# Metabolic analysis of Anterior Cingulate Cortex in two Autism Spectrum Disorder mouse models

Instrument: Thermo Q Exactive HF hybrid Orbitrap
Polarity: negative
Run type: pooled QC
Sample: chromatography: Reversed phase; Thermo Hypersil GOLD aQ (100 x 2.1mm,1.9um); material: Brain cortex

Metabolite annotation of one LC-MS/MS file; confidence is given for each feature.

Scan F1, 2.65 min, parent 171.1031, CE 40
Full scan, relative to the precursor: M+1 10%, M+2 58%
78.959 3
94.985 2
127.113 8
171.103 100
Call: The ion is C9H15O3-. Confidence 0.98.
Assigned peaks: 127.113 C8H15O- (CO2 lost) | 171.103 C9H15O3- precursor

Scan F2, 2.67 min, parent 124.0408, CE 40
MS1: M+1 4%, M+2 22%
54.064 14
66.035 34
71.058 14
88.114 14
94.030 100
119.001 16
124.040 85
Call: Ion C6H6NO2-, likely [M-H]- of C6H7NO2; structure open. Confidence 0.95.
Assigned peaks: 66.035 C4H4N- (C2H2O2 lost) | 94.030 C5H4NO- (CH2O lost) | 124.040 C6H6NO2- precursor
Chance of each structure for C6H7NO2 [M-H]-: 5-(hydroxymethyl)-1H-pyrrole-2-carbaldehyde, O=Cc1ccc(CO)[nH]1 13% | 3-Hydroxypyridine-2-methanol, OCc1ncccc1O 4% | something else 83%

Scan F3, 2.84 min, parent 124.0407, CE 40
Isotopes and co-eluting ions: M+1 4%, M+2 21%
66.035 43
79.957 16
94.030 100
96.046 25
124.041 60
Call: Ion C6H6NO2-, likely [M-H]- of C6H7NO2; structure open. Class: Organooxygen compounds. Confidence 0.99.
Assigned peaks: 66.035 C4H4N- (C2H2O2 lost) | 94.030 C5H4NO- (CH2O lost) | 96.046 C5H6NO- (CO lost) | 124.041 C6H6NO2- precursor
Chance of each structure for C6H7NO2 [M-H]-: 5-(hydroxymethyl)-1H-pyrrole-2-carbaldehyde, O=Cc1ccc(CO)[nH]1 26% | 4-(hydroxymethyl)-1H-pyrrole-2-carbaldehyde, O=Cc1cc(CO)c[nH]1 21% | 3-(hydroxymethyl)-1H-pyrrole-2-carbaldehyde, O=Cc1[nH]ccc1CO 5% | something else 48%

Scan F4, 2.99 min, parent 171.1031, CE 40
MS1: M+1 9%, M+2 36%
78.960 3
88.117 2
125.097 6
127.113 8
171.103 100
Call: The ion is C9H15O3-. Confidence 0.99.
Assigned peaks: 125.097 C8H13O- (CH2O2 lost) | 127.113 C8H15O- (CO2 lost) | 171.103 C9H15O3- precursor

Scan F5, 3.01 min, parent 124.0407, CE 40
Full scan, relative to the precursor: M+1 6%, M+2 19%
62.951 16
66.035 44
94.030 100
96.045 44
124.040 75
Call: Ion C6H6NO2-, likely [M-H]- of C6H7NO2; structure open. Class: Organooxygen compounds. Confidence 1.00.
Assigned peaks: 66.035 C4H4N- (C2H2O2 lost) | 94.030 C5H4NO- (CH2O lost) | 96.045 C5H6NO- (CO lost) | 124.040 C6H6NO2- precursor
Chance of each structure for C6H7NO2 [M-H]-: 5-(hydroxymethyl)-1H-pyrrole-2-carbaldehyde, O=Cc1ccc(CO)[nH]1 24% | 4-(hydroxymethyl)-1H-pyrrole-2-carbaldehyde, O=Cc1cc(CO)c[nH]1 13% | 3-(hydroxymethyl)-1H-pyrrole-2-carbaldehyde, O=Cc1[nH]ccc1CO 9% | something else 54%

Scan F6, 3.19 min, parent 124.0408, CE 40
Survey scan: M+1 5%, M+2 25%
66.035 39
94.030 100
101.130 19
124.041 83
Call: Ion C6H6NO2-, likely [M-H]- of C6H7NO2; structure open. Class: Organooxygen compounds. Confidence 0.99.
Assigned peaks: 66.035 C4H4N- (C2H2O2 lost) | 94.030 C5H4NO- (CH2O lost) | 124.041 C6H6NO2- precursor
Chance of each structure for C6H7NO2 [M-H]-: 5-(hydroxymethyl)-1H-pyrrole-2-carbaldehyde, O=Cc1ccc(CO)[nH]1 14% | 4-(hydroxymethyl)-1H-pyrrole-2-carbaldehyde, O=Cc1cc(CO)c[nH]1 14% | 3-(hydroxymethyl)-1H-pyrrole-2-carbaldehyde, O=Cc1[nH]ccc1CO 6% | something else 66%

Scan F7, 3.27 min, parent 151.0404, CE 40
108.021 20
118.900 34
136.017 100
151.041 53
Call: Ion C8H7O3-, likely [M-H]- of C8H8O3; structure open. Confidence 0.96.
Assigned peaks: 108.021 C6H4O2-• | 136.017 C7H4O3-• | 151.041 C8H7O3- precursor
Chance of each structure for C8H8O3 [M-H]-: Methyl salicylate, COC(=O)c1ccccc1O 7% | Vanillin, COc1cc(C=O)ccc1O 6% | 2-hydroxy-4-methoxybenzaldehyde, COc1ccc(C=O)c(O)c1 5% | something else 82%

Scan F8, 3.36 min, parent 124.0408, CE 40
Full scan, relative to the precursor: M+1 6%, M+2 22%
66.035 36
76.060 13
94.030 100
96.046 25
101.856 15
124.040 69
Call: Ion C6H6NO2-, likely [M-H]- of C6H7NO2; structure open. Class: Organooxygen compounds. Confidence 0.99.
Assigned peaks: 66.035 C4H4N- (C2H2O2 lost) | 94.030 C5H4NO- (CH2O lost) | 96.046 C5H6NO- (CO lost) | 124.040 C6H6NO2- precursor
Chance of each structure for C6H7NO2 [M-H]-: 5-(hydroxymethyl)-1H-pyrrole-2-carbaldehyde, O=Cc1ccc(CO)[nH]1 24% | 4-(hydroxymethyl)-1H-pyrrole-2-carbaldehyde, O=Cc1cc(CO)c[nH]1 13% | 3-(hydroxymethyl)-1H-pyrrole-2-carbaldehyde, O=Cc1[nH]ccc1CO 9% | something else 54%

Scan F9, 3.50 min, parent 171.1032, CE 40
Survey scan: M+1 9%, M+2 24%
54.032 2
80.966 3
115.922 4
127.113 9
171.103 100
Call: The ion is C9H15O3-. Confidence 0.97.
Assigned peaks: 127.113 C8H15O- (CO2 lost) | 171.103 C9H15O3- precursor

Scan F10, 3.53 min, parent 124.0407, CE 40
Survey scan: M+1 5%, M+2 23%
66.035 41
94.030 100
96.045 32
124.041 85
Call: Ion C6H6NO2-, likely [M-H]- of C6H7NO2; structure open. Class: Organooxygen compounds. Confidence 1.00.
Assigned peaks: 66.035 C4H4N- (C2H2O2 lost) | 94.030 C5H4NO- (CH2O lost) | 96.045 C5H6NO- (CO lost) | 124.041 C6H6NO2- precursor
Chance of each structure for C6H7NO2 [M-H]-: 5-(hydroxymethyl)-1H-pyrrole-2-carbaldehyde, O=Cc1ccc(CO)[nH]1 24% | 4-(hydroxymethyl)-1H-pyrrole-2-carbaldehyde, O=Cc1cc(CO)c[nH]1 13% | 3-(hydroxymethyl)-1H-pyrrole-2-carbaldehyde, O=Cc1[nH]ccc1CO 9% | something else 54%

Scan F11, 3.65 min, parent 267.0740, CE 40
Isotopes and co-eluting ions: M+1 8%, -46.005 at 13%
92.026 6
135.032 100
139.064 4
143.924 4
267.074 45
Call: The ion is C10H11N4O5-. Confidence 0.93.
Assigned peaks: 92.026 C4H2N3- | 135.032 C5H3N4O- | 267.074 C10H11N4O5- precursor

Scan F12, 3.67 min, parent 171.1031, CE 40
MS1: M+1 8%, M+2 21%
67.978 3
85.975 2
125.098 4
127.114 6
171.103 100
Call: The ion is C9H15O3-. Confidence 0.99.
Assigned peaks: 125.098 C8H13O- (CH2O2 lost) | 127.114 C8H15O- (CO2 lost) | 171.103 C9H15O3- precursor

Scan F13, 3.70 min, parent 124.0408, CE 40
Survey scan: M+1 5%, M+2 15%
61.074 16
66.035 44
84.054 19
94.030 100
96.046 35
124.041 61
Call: Ion C6H6NO2-, likely [M-H]- of C6H7NO2; structure open. Confidence 0.92.
Assigned peaks: 66.035 C4H4N- (C2H2O2 lost) | 94.030 C5H4NO- (CH2O lost) | 96.046 C5H6NO- (CO lost) | 124.041 C6H6NO2- precursor

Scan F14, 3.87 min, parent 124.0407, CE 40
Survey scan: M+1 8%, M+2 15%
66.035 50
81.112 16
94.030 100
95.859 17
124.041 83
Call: Ion C6H6NO2-, likely [M-H]- of C6H7NO2; structure open. Confidence 0.92.
Assigned peaks: 66.035 C4H4N- (C2H2O2 lost) | 94.030 C5H4NO- (CH2O lost) | 124.041 C6H6NO2- precursor
Chance of each structure for C6H7NO2 [M-H]-: 5-(hydroxymethyl)-1H-pyrrole-2-carbaldehyde, O=Cc1ccc(CO)[nH]1 14% | 3-Hydroxypyridine-2-methanol, OCc1ncccc1O 4% | something else 82%

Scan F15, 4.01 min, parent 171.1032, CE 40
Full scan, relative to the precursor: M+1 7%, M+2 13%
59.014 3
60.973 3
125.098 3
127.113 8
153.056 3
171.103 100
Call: The ion is C9H15O3-. Confidence 0.99.
Assigned peaks: 59.014 C2H3O2- | 125.098 C8H13O- (CH2O2 lost) | 127.113 C8H15O- (CO2 lost) | 171.103 C9H15O3- precursor

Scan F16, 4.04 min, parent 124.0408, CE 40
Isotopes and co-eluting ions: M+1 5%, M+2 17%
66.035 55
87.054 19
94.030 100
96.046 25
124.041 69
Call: Ion C6H6NO2-, likely [M-H]- of C6H7NO2; structure open. Class: Organooxygen compounds. Confidence 1.00.
Assigned peaks: 66.035 C4H4N- (C2H2O2 lost) | 94.030 C5H4NO- (CH2O lost) | 96.046 C5H6NO- (CO lost) | 124.041 C6H6NO2- precursor
Chance of each structure for C6H7NO2 [M-H]-: 5-(hydroxymethyl)-1H-pyrrole-2-carbaldehyde, O=Cc1ccc(CO)[nH]1 24% | 4-(hydroxymethyl)-1H-pyrrole-2-carbaldehyde, O=Cc1cc(CO)c[nH]1 13% | 3-(hydroxymethyl)-1H-pyrrole-2-carbaldehyde, O=Cc1[nH]ccc1CO 9% | something else 54%

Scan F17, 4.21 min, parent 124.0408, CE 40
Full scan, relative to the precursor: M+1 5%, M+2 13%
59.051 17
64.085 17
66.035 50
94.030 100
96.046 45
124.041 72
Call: Ion C6H6NO2-, likely [M-H]- of C6H7NO2; structure open. Class: Organooxygen compounds. Confidence 0.99.
Assigned peaks: 66.035 C4H4N- (C2H2O2 lost) | 94.030 C5H4NO- (CH2O lost) | 96.046 C5H6NO- (CO lost) | 124.041 C6H6NO2- precursor
Chance of each structure for C6H7NO2 [M-H]-: 5-(hydroxymethyl)-1H-pyrrole-2-carbaldehyde, O=Cc1ccc(CO)[nH]1 24% | 4-(hydroxymethyl)-1H-pyrrole-2-carbaldehyde, O=Cc1cc(CO)c[nH]1 13% | 3-(hydroxymethyl)-1H-pyrrole-2-carbaldehyde, O=Cc1[nH]ccc1CO 9% | something else 54%

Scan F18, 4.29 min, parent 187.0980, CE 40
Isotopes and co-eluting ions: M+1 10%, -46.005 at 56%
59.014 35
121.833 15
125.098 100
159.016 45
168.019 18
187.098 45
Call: The ion is C9H15O4-. Confidence 1.00.
Assigned peaks: 59.014 C2H3O2- | 125.098 C8H13O- (CH2O3 lost) | 187.098 C9H15O4- precursor

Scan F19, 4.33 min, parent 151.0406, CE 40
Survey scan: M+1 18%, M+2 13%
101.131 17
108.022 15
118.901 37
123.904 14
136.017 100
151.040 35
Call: Ion C8H7O3-, likely [M-H]- of C8H8O3; structure open. Confidence 0.95.
Assigned peaks: 108.022 C6H4O2-• | 136.017 C7H4O3-• | 151.040 C8H7O3- precursor
Chance of each structure for C8H8O3 [M-H]-: Methyl salicylate, COC(=O)c1ccccc1O 7% | Vanillin, COc1cc(C=O)ccc1O 6% | 2-hydroxy-4-methoxybenzaldehyde, COc1ccc(C=O)c(O)c1 5% | something else 82%

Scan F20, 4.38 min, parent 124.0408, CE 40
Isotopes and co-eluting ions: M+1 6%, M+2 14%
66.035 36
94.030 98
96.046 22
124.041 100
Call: Ion C6H6NO2-, likely [M-H]- of C6H7NO2; structure open. Class: Organooxygen compounds. Confidence 1.00.
Assigned peaks: 66.035 C4H4N- (C2H2O2 lost) | 94.030 C5H4NO- (CH2O lost) | 96.046 C5H6NO- (CO lost) | 124.041 C6H6NO2- precursor
Chance of each structure for C6H7NO2 [M-H]-: 5-(hydroxymethyl)-1H-pyrrole-2-carbaldehyde, O=Cc1ccc(CO)[nH]1 24% | 4-(hydroxymethyl)-1H-pyrrole-2-carbaldehyde, O=Cc1cc(CO)c[nH]1 13% | 3-(hydroxymethyl)-1H-pyrrole-2-carbaldehyde, O=Cc1[nH]ccc1CO 9% | something else 54%

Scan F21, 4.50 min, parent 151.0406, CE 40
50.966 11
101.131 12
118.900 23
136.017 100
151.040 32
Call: Ion C8H7O3-, likely [M-H]- of C8H8O3; structure open. Confidence 0.93.
Assigned peaks: 136.017 C7H4O3-• | 151.040 C8H7O3- precursor
Chance of each structure for C8H8O3 [M-H]-: Methyl salicylate, COC(=O)c1ccccc1O 9% | Vanillin, COc1cc(C=O)ccc1O 7% | 2-hydroxy-4-methoxybenzaldehyde, COc1ccc(C=O)c(O)c1 5% | something else 79%

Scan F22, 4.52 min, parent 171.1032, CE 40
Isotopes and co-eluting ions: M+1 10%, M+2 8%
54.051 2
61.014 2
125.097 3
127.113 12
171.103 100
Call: The ion is C9H15O3-. Confidence 0.99.
Assigned peaks: 125.097 C8H13O- (CH2O2 lost) | 127.113 C8H15O- (CO2 lost) | 171.103 C9H15O3- precursor

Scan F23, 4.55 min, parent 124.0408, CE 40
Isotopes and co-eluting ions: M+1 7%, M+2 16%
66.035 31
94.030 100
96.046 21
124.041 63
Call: Ion C6H6NO2-, likely [M-H]- of C6H7NO2; structure open. Class: Organooxygen compounds. Confidence 1.00.
Assigned peaks: 66.035 C4H4N- (C2H2O2 lost) | 94.030 C5H4NO- (CH2O lost) | 96.046 C5H6NO- (CO lost) | 124.041 C6H6NO2- precursor
Chance of each structure for C6H7NO2 [M-H]-: 5-(hydroxymethyl)-1H-pyrrole-2-carbaldehyde, O=Cc1ccc(CO)[nH]1 24% | 4-(hydroxymethyl)-1H-pyrrole-2-carbaldehyde, O=Cc1cc(CO)c[nH]1 13% | 3-(hydroxymethyl)-1H-pyrrole-2-carbaldehyde, O=Cc1[nH]ccc1CO 9% | something else 54%

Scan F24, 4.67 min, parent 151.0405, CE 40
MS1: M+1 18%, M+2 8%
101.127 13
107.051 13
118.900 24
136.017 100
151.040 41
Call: Ion C8H7O3-, likely [M-H]- of C8H8O3; structure open. Confidence 0.93.
Assigned peaks: 107.051 C7H7O- (CO2 lost) | 136.017 C7H4O3-• | 151.040 C8H7O3- precursor
Chance of each structure for C8H8O3 [M-H]-: Methyl salicylate, COC(=O)c1ccccc1O 9% | Vanillin, COc1cc(C=O)ccc1O 7% | 2-hydroxy-4-methoxybenzaldehyde, COc1ccc(C=O)c(O)c1 5% | something else 79%

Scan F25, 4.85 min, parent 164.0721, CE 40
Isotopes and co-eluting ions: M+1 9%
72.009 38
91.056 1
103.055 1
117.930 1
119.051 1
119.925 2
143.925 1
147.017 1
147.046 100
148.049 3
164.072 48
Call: C9H11NO2, seen as [M-H]-; assigned to Phenylalanine, NC(Cc1ccccc1)C(=O)O. Class: Carboxylic acids and derivatives. Confidence 0.97.
Assigned peaks: 72.009 C2H2NO2- (C7H8 lost) | 147.046 C9H7O2- (NH3 lost) | 164.072 C9H10NO2- precursor
Chance of each structure for C9H11NO2 [M-H]-: Phenylalanine, NC(Cc1ccccc1)C(=O)O 97% | something else 3%

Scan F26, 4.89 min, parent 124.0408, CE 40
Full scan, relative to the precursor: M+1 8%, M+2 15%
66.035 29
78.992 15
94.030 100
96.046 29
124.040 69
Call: Ion C6H6NO2-, likely [M-H]- of C6H7NO2; structure open. Class: Organooxygen compounds. Confidence 1.00.
Assigned peaks: 66.035 C4H4N- (C2H2O2 lost) | 94.030 C5H4NO- (CH2O lost) | 96.046 C5H6NO- (CO lost) | 124.040 C6H6NO2- precursor
Chance of each structure for C6H7NO2 [M-H]-: 5-(hydroxymethyl)-1H-pyrrole-2-carbaldehyde, O=Cc1ccc(CO)[nH]1 24% | 4-(hydroxymethyl)-1H-pyrrole-2-carbaldehyde, O=Cc1cc(CO)c[nH]1 13% | 3-(hydroxymethyl)-1H-pyrrole-2-carbaldehyde, O=Cc1[nH]ccc1CO 9% | something else 54%

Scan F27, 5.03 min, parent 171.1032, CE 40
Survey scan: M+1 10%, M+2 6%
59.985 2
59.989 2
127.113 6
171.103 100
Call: The ion is C9H15O3-. Confidence 0.97.
Assigned peaks: 127.113 C8H15O- (CO2 lost) | 171.103 C9H15O3- precursor

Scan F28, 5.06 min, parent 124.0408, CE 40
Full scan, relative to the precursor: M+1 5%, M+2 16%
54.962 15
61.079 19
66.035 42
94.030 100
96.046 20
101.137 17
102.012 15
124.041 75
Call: Ion C6H6NO2-, likely [M-H]- of C6H7NO2; structure open. Class: Organooxygen compounds. Confidence 0.96.
Assigned peaks: 66.035 C4H4N- (C2H2O2 lost) | 94.030 C5H4NO- (CH2O lost) | 96.046 C5H6NO- (CO lost) | 124.041 C6H6NO2- precursor
Chance of each structure for C6H7NO2 [M-H]-: 5-(hydroxymethyl)-1H-pyrrole-2-carbaldehyde, O=Cc1ccc(CO)[nH]1 24% | 4-(hydroxymethyl)-1H-pyrrole-2-carbaldehyde, O=Cc1cc(CO)c[nH]1 13% | 3-(hydroxymethyl)-1H-pyrrole-2-carbaldehyde, O=Cc1[nH]ccc1CO 9% | something else 54%

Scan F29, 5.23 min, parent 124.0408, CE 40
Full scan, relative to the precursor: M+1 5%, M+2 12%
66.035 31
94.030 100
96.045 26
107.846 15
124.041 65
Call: Ion C6H6NO2-, likely [M-H]- of C6H7NO2; structure open. Class: Organooxygen compounds. Confidence 1.00.
Assigned peaks: 66.035 C4H4N- (C2H2O2 lost) | 94.030 C5H4NO- (CH2O lost) | 96.045 C5H6NO- (CO lost) | 124.041 C6H6NO2- precursor
Chance of each structure for C6H7NO2 [M-H]-: 5-(hydroxymethyl)-1H-pyrrole-2-carbaldehyde, O=Cc1ccc(CO)[nH]1 24% | 4-(hydroxymethyl)-1H-pyrrole-2-carbaldehyde, O=Cc1cc(CO)c[nH]1 13% | 3-(hydroxymethyl)-1H-pyrrole-2-carbaldehyde, O=Cc1[nH]ccc1CO 9% | something else 54%
